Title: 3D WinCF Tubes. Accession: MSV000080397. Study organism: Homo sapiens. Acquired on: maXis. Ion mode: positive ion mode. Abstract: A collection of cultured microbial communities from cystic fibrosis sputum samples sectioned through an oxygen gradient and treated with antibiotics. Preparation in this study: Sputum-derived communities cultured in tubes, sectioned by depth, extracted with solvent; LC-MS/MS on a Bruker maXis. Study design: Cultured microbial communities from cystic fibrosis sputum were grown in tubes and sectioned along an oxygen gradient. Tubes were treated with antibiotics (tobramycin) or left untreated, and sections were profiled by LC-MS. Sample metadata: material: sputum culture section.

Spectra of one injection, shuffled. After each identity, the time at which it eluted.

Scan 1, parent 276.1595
(175.062, 100)
(274.181, 34)
(188.070, 32) "C11H10NO2+ loss of C5H12O"
(147.067, 31)
(176.065, 29)
(202.084, 24) "C12H12NO2+ loss of C4H10O"
(276.163, 18)
(133.054, 13)
(189.075, 13)
(149.025, 12)
(218.109, 11)
(272.116, 9)
(163.969, 8)
(136.021, 8)
(186.058, 8)
(102.049, 8)
(118.058, 8)
(119.078, 7)
(90.001, 7)
(130.061, 7)
(130.925, 7)
(179.051, 7)
(178.055, 7)
(161.051, 7)
(132.083, 6)
(204.092, 6)
(146.060, 6) "C9H8NO+ loss of C7H14O2"
(244.130, 6) "C15H18NO2+ loss of CH4O"
(111.082, 6)
(191.089, 6)
(205.105, 6)
(160.080, 6)
(95.083, 5)
(192.099, 5)
(162.047, 5)
(235.170, 5)
Result: Ion C16H22NO3+, likely [M+H]+ of C16H21NO3; structure open. Elutes at 7.6 min.

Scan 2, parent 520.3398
(184.073, 100)
(97.978, 15)
(260.164, 14) "C16H22NO2+"
(220.172, 13)
(224.145, 13)
(105.018, 12) "C3H5O4+"
(145.048, 12) "C6H9O4+"
(259.721, 12)
(296.200, 12) "C13H31NO4P+"
(440.860, 12)
(104.106, 12) "C5H14NO+"
(250.177, 11) "C15H24NO2+"
(504.331, 11)
(503.214, 10)
(185.074, 10)
(339.145, 10)
(502.311, 10)
(213.124, 10) "C8H22O4P+"
(363.213, 10)
(342.882, 9)
(125.011, 9)
(256.983, 9)
(251.134, 9)
(281.132, 8)
(481.223, 8)
(338.208, 8) "C15H33NO5P+ loss of C11H18O2"
(258.103, 8)
(341.326, 8)
(462.194, 8)
(378.126, 8)
(401.165, 8)
(337.269, 8)
(213.069, 7)
(311.199, 7) "C14H32O5P+"
(383.032, 6)
(503.398, 6)
Result: Lipid: LPC 18:2 (C26H50NO7P, [M+H]+). Elutes at 6.5 min.

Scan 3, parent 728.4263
(184.071, 100)
(728.427, 71) "C41H63NO8P+ (precursor)"
(435.309, 58) "C26H43O5+"
(315.102, 53) "C21H15O3+"
(581.368, 47)
(531.286, 31) "C30H44O6P+ loss of C11H19NO2"
(436.308, 31)
(666.477, 21)
(542.492, 19)
(339.280, 18)
(726.565, 17)
(181.156, 15)
(316.109, 15)
(385.216, 15) "C27H29O2+"
(361.277, 14)
(725.558, 14)
(134.018, 13)
(185.076, 13)
(337.268, 13)
(667.478, 13)
(589.558, 12)
(532.273, 12)
(236.764, 12)
(362.286, 12)
(161.128, 11)
(239.163, 11) "C14H23O3+"
(583.363, 11)
(240.162, 11)
(233.107, 10)
(391.284, 10) "C24H39O4+"
(84.085, 10)
(138.132, 10)
(147.119, 10)
(171.067, 10)
(211.132, 10) "C12H19O3+"
(379.070, 10) "C21H16O5P+"
Result: The ion is best explained as C41H63NO8P+. Elutes at 8.0 min.

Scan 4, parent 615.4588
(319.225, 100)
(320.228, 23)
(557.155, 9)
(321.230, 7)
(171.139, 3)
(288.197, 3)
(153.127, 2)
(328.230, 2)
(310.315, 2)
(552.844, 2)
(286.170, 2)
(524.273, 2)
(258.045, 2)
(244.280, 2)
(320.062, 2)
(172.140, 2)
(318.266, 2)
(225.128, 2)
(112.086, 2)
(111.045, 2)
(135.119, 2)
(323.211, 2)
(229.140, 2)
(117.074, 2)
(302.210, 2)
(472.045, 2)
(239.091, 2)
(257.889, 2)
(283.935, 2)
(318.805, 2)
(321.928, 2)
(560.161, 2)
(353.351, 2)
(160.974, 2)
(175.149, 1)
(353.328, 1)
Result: Ion formula C36H64NaO6+; adduct and structure open. Elutes at 6.9 min.

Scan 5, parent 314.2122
(175.062, 100)
(186.053, 52) "C11H8NO2+ loss of C9H20"
(188.069, 48) "C11H10NO2+ loss of C9H18"
(174.053, 47) "C10H8NO2+ loss of C10H20"
(314.212, 41) "C20H28NO2+ (precursor)"
(146.060, 37) "C9H8NO+ loss of C11H20O"
(170.060, 17) "C11H8NO+ loss of C9H20O"
(212.072, 15)
(235.133, 15)
(102.027, 15)
(121.097, 15)
(133.097, 15)
(168.074, 15)
(173.090, 15)
(148.068, 14)
(160.039, 13) "C9H6NO2+ loss of C11H22"
(254.142, 13)
(129.082, 13)
(176.068, 13)
(217.138, 13)
(147.066, 12)
(156.063, 12)
(227.122, 12)
(147.044, 12) "C9H7O2+ loss of C11H21N"
(201.073, 12)
(300.085, 12)
(156.088, 12)
(171.116, 12) "C13H15+ loss of C7H13NO2"
(107.078, 11)
(134.067, 11)
(199.066, 11)
(200.071, 11) "C12H10NO2+ loss of C8H18"
(149.057, 11)
(230.142, 11)
(188.117, 11)
(202.086, 11) "C12H12NO2+ loss of C8H16"
Result: Ion formula C20H28NO2+; adduct and structure open. Elutes at 9.3 min.
Structure candidates for C20H27NO2 [M+H]+, most likely first: 10% 1-hydroxy-2-[(Z)-undec-4-enyl]quinolin-4-one, CCCCCCC=CCCCc1cc(=O)c2ccccc2n1O; 90% none of these

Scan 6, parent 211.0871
(168.067, 100)
(196.064, 32)
(211.087, 16) "C13H11N2O+ (precursor)"
(169.072, 15)
(172.065, 11)
(183.094, 9)
(181.085, 9)
(197.074, 8)
(184.125, 7)
(142.052, 7)
(130.067, 6)
(126.043, 6)
(118.049, 6)
(47.977, 5)
(143.080, 5)
(192.070, 5)
(143.059, 5) "C9H7N2+ loss of C4H4O"
(84.955, 5)
(184.098, 5)
(124.007, 5)
(198.076, 5)
(209.069, 5)
(113.882, 5)
(119.122, 5)
(184.951, 5)
(86.977, 4)
(144.058, 4)
(167.068, 4)
(156.079, 4)
(171.051, 4)
(182.080, 4)
(78.035, 4)
(179.059, 3)
(152.047, 3)
(168.154, 3)
(185.100, 3)
Result: Ion C13H11N2O+, likely [M+H]+ of C13H10N2O; structure open. Elutes at 1.9 min.
Structure candidates, most likely first: 8% Pyocyanin, C[n+]1c2ccccc2nc2c([O-])cccc21 as [M+H]+; 6% C[n+]1c2ccccc2nc2cc(O)ccc21 as [M]+; 86% none of these

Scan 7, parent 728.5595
(184.073, 100)
(589.518, 17) "C38H69O4+ loss of C3H10NO3P"
(338.271, 16)
(337.272, 14) "C21H37O3+"
(590.524, 13) "C34H73NO4P+ loss of C7H6O3"
(685.441, 13)
(260.240, 11)
(587.534, 11) "C39H71O3+ loss of C2H8NO4P"
(591.546, 10) "C35H76O4P+ loss of C6H3NO3"
(339.287, 10) "C21H39O3+"
(540.181, 10)
(363.281, 10)
(683.492, 9)
(321.276, 9) "C21H37O2+"
(340.291, 9)
(191.100, 9)
(333.276, 9) "C22H37O2+"
(311.293, 9) "C20H39O2+"
(429.296, 9) "C20H46O7P+"
(205.201, 8)
(154.046, 8)
(133.086, 8)
(319.032, 8)
(145.086, 8) "C7H13O3+"
(235.240, 8) "C17H31+"
(341.344, 8)
(159.120, 8)
(136.088, 8)
(332.699, 8)
(406.333, 8) "C25H44NO3+"
(585.514, 8)
(95.083, 8)
(498.553, 8)
(661.472, 8)
(725.711, 8)
(362.270, 7) "C22H36NO3+"
Result: Best ion formula, uncertain: C41H79NO7P+. Elutes at 10.1 min.

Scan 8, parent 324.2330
(172.075, 100) "C11H10NO+ loss of C11H20"
(159.067, 88)
(324.232, 73) "C22H30NO+ (precursor)"
(198.091, 33) "C13H12NO+ loss of C9H18"
(200.106, 14) "C13H14NO+ loss of C9H16"
(183.068, 13)
(184.075, 12)
(185.084, 12)
(199.093, 11)
(161.081, 10)
(120.045, 10) "C7H6NO+"
(310.309, 10)
(210.094, 10)
(173.084, 9)
(177.038, 9)
(160.075, 8) "C10H10NO+ loss of C12H20"
(212.110, 8)
(186.092, 8) "C12H12NO+ loss of C10H18"
(214.124, 7)
(123.116, 6) "C9H15+"
(170.127, 6)
(194.110, 6)
(224.111, 6)
(184.929, 6)
(95.083, 6)
(211.085, 6)
(156.088, 6)
(322.215, 6)
(99.014, 5)
(133.077, 5)
(211.093, 5)
(240.137, 5) "C16H18NO+ loss of C6H12"
(92.064, 5)
(158.057, 5)
(170.065, 5)
(196.069, 5)
Result: Ion formula C22H30NO+; adduct and structure open. Likely class: Quinolines and derivatives. Elutes at 6.8 min.
